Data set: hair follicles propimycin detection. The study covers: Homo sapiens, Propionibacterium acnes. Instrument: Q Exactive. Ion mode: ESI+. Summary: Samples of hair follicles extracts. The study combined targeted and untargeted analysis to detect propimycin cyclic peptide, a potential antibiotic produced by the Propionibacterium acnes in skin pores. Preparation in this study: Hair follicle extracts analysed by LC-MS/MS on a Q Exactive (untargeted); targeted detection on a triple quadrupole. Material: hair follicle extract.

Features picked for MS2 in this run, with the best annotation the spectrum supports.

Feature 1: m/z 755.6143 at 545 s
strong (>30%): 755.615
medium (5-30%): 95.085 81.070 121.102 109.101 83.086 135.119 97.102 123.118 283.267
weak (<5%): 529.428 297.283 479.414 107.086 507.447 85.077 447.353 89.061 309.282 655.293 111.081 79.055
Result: Best ion formula, uncertain: C46H84NaO6+.
Peak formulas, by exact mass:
79.055 = C6H7+
81.070 = C6H9+
83.086 = C6H11+
95.085 = C7H11+
107.086 = C8H11+
109.101 = C8H13+
111.081 = C7H11O+
529.428 = C34H57O4+
755.615 = C46H84NaO6+ (precursor)

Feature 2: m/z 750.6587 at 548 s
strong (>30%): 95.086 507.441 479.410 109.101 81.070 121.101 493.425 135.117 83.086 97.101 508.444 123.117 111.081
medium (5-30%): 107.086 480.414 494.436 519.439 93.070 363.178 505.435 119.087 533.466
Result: Composition C46H88NO6+; not identified further. Likely class: Glycerolipids. Estimated probability 1.00.
Peak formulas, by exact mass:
81.070 = C6H9+
83.086 = C6H11+
93.070 = C7H9+
95.086 = C7H11+
97.101 = C7H13+
107.086 = C8H11+
109.101 = C8H13+
111.081 = C7H11O+
479.410 = C30H55O4+
493.425 = C31H57O4+
507.441 = C32H59O4+
519.439 = C33H59O4+

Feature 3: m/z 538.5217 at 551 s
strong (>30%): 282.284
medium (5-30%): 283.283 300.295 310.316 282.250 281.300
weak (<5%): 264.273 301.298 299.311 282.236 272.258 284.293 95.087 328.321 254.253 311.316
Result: Not annotated.

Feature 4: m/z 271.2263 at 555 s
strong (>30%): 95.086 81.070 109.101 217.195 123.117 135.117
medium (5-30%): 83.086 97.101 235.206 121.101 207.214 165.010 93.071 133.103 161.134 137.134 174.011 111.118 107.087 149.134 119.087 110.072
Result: Likely formula C16H30O3 ([M+H]+, ion C16H31O3+). Estimated probability 0.90.
Peak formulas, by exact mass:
81.070 = C6H9+ (loss of C10H22O3)
83.086 = C6H11+ (loss of C10H20O3)
93.071 = C7H9+ (loss of C9H22O3)
95.086 = C7H11+ (loss of C9H20O3)
97.101 = C7H13+ (loss of C9H18O3)
107.087 = C8H11+ (loss of C8H20O3)
109.101 = C8H13+ (loss of C8H18O3)
111.118 = C8H15+ (loss of C8H16O3)
119.087 = C9H11+ (loss of C7H20O3)
217.195 = C16H25+ (loss of 3 H2O)
235.206 = C16H27O+ (loss of 2 H2O)

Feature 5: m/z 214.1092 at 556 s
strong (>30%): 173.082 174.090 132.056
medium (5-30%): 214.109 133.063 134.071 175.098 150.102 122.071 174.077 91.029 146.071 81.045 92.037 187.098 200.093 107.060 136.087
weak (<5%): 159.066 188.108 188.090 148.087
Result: Composition C11H12N5+; not identified further. Estimated probability 0.96.
Peak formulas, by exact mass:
81.045 = C4H5N2+ (loss of C7H7N3)
91.029 = C5H3N2+ (loss of C6H9N3)
107.060 = C6H7N2+ (loss of C5H5N3)
122.071 = C6H8N3+ (loss of C5H4N2)
132.056 = C7H6N3+ (loss of C4H6N2)
133.063 = C7H7N3+•
134.071 = C7H8N3+ (loss of C4H4N2)
136.087 = C7H10N3+ (loss of C4H2N2)
146.071 = C8H8N3+ (loss of C3H4N2)
148.087 = C8H10N3+ (loss of C3H2N2)
159.066 = C8H7N4+ (loss of C3H5N)
173.082 = C9H9N4+ (loss of C2H3N)
174.077 = C8H8N5+ (loss of C3H4)
174.090 = C9H10N4+•
175.098 = C9H11N4+ (loss of C2HN)
187.098 = C10H11N4+ (loss of HCN)
200.093 = C10H10N5+ (loss of CH2)
214.109 = C11H12N5+ (precursor)

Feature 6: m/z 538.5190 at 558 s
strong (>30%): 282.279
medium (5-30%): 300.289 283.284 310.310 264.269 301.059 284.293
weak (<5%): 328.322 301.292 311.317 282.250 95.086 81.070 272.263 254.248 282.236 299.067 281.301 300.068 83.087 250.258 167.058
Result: Likely formula C34H67NO3 ([M+H]+, ion C34H68NO3+). Likely class: Fatty Acyls. Estimated probability 0.94.
Structure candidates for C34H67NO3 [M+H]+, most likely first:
2-(hexadecanoylamino)ethyl hexadecanoate, CCCCCCCCCCCCCCCC(=O)NCCOC(=O)CCCCCCCCCCCCCCC, p=0.25
N-hexadecanoyl-N-(2-hydroxyethyl)hexadecanamide, CCCCCCCCCCCCCCCC(=O)N(CCO)C(=O)CCCCCCCCCCCCCCC, p=0.06
not listed, p=0.69
Peak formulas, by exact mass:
81.070 = C6H9+
95.086 = C7H11+
264.269 = C18H34N+
282.279 = C18H36NO+
284.293 = C18H38NO+
300.289 = C18H38NO2+
310.310 = C20H40NO+
328.322 = C20H42NO2+

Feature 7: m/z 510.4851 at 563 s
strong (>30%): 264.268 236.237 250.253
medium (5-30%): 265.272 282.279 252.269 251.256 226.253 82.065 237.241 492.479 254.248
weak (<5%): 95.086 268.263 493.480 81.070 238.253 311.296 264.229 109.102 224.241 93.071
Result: Level 3: Cer 32:1;O2 | C32H63NO3 | [M+H]+.
Peak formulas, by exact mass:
82.065 = C5H8N+
95.086 = C7H11+
226.253 = C15H32N+
236.237 = C16H30N+
250.253 = C17H32N+
252.269 = C17H34N+
254.248 = C16H32NO+
264.268 = C18H34N+
268.263 = C17H34NO+
282.279 = C18H36NO+
492.479 = C32H62NO2+ (loss of H2O)

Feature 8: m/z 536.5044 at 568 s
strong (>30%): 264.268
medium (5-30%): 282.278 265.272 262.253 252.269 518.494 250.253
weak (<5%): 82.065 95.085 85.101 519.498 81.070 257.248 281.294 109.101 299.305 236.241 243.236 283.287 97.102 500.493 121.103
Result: ceramide; Cer 18:1;O2/16:1; C34H65NO3; [M+H]+.
Peak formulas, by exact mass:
82.065 = C5H8N+
85.101 = C6H13+
95.085 = C7H11+
250.253 = C17H32N+
252.269 = C17H34N+
262.253 = C18H32N+
264.268 = C18H34N+
282.278 = C18H36NO+
518.494 = C34H64NO2+ (loss of H2O)

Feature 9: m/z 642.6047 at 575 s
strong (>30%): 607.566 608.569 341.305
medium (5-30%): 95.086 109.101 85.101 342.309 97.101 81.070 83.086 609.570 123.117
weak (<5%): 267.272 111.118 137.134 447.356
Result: diacylglycerol; DG 18:0_18:0; C39H76O5; [M+NH4]+.
Peak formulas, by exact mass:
81.070 = C6H9+
83.086 = C6H11+
85.101 = C6H13+
95.086 = C7H11+
97.101 = C7H13+
109.101 = C8H13+
341.305 = C21H41O3+
607.566 = C39H75O4+ (loss of H2O + NH3)

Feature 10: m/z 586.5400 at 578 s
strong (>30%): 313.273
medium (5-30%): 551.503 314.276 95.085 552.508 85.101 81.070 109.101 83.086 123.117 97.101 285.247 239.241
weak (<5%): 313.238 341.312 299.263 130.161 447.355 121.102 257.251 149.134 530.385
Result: [M+NH4]+ of DG 16:0_16:0, C35H68O5 (rule-based lipid annotation). The spectrum gives chain length, not branching or attachment site.
Peak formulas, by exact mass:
81.070 = C6H9+
83.086 = C6H11+
85.101 = C6H13+
95.085 = C7H11+
97.101 = C7H13+
109.101 = C8H13+
313.238 = C18H33O4+
313.273 = C19H37O3+
551.503 = C35H67O4+ (loss of H2O + NH3)

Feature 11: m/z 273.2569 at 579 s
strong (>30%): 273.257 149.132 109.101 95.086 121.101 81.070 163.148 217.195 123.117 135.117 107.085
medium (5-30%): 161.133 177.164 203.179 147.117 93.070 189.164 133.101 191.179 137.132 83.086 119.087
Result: Composition C20H33+; not identified further. Estimated probability 1.00.
Peak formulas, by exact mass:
81.070 = C6H9+ (loss of C14H24)
83.086 = C6H11+ (loss of C14H22)
93.070 = C7H9+ (loss of C13H24)
95.086 = C7H11+ (loss of C13H22)
107.085 = C8H11+ (loss of C12H22)
109.101 = C8H13+ (loss of C12H20)
133.101 = C10H13+ (loss of C10H20)
137.132 = C10H17+ (loss of C10H16)
147.117 = C11H15+ (loss of C9H18)
149.132 = C11H17+ (loss of C9H16)
161.133 = C12H17+ (loss of C8H16)
163.148 = C12H19+ (loss of C8H14)
177.164 = C13H21+ (loss of C7H12)
189.164 = C14H21+ (loss of C6H12)
191.179 = C14H23+ (loss of C6H10)
203.179 = C15H23+ (loss of C5H10)
217.195 = C16H25+ (loss of C4H8)
273.257 = C20H33+ (precursor)

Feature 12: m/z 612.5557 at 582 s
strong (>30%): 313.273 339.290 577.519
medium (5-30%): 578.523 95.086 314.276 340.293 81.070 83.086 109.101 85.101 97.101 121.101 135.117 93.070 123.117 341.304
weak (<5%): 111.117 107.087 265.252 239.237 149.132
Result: Level 3: DG 16:0_18:1 | C37H70O5 | [M+NH4]+.
Peak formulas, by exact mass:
81.070 = C6H9+
83.086 = C6H11+
85.101 = C6H13+
93.070 = C7H9+
95.086 = C7H11+
97.101 = C7H13+
109.101 = C8H13+
111.117 = C8H15+
265.252 = C18H33O+
313.273 = C19H37O3+
339.290 = C21H39O3+
341.304 = C21H41O3+
577.519 = C37H69O4+ (loss of H2O + NH3)

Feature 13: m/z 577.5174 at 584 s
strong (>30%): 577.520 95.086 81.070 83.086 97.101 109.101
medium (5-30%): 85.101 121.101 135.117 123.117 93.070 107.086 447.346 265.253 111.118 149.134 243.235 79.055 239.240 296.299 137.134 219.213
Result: Composition C37H69O4+; not identified further. Likely class: Glycerolipids. Estimated probability 1.00.
Peak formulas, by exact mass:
79.055 = C6H7+
81.070 = C6H9+
83.086 = C6H11+
85.101 = C6H13+
93.070 = C7H9+
95.086 = C7H11+
97.101 = C7H13+
107.086 = C8H11+
109.101 = C8H13+
265.253 = C18H33O+
577.520 = C37H69O4+ (precursor)

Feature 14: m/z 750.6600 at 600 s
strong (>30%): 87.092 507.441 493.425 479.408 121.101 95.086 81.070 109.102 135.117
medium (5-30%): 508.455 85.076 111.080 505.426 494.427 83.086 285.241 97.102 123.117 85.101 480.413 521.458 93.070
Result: Lipid: TG 43:2 (C46H84O6, [M+NH4]+).
Peak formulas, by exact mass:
81.070 = C6H9+
83.086 = C6H11+
85.101 = C6H13+
93.070 = C7H9+
95.086 = C7H11+
111.080 = C7H11O+
285.241 = C17H33O3+
479.408 = C30H55O4+
493.425 = C31H57O4+
505.426 = C32H57O4+
507.441 = C32H59O4+
521.458 = C33H61O4+

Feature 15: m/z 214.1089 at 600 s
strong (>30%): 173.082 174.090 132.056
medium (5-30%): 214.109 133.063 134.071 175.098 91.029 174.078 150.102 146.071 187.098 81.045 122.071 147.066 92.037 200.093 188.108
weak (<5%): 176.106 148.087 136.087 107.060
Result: Composition C11H12N5+; not identified further. Estimated probability 0.96.
Peak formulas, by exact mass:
81.045 = C4H5N2+ (loss of C7H7N3)
91.029 = C5H3N2+ (loss of C6H9N3)
107.060 = C6H7N2+ (loss of C5H5N3)
122.071 = C6H8N3+ (loss of C5H4N2)
132.056 = C7H6N3+ (loss of C4H6N2)
133.063 = C7H7N3+•
134.071 = C7H8N3+ (loss of C4H4N2)
136.087 = C7H10N3+ (loss of C4H2N2)
146.071 = C8H8N3+ (loss of C3H4N2)
147.066 = C7H7N4+ (loss of C4H5N)
148.087 = C8H10N3+ (loss of C3H2N2)
173.082 = C9H9N4+ (loss of C2H3N)
174.078 = C8H8N5+ (loss of C3H4)
174.090 = C9H10N4+•
175.098 = C9H11N4+ (loss of C2HN)
187.098 = C10H11N4+ (loss of HCN)
200.093 = C10H10N5+ (loss of CH2)
214.109 = C11H12N5+ (precursor)
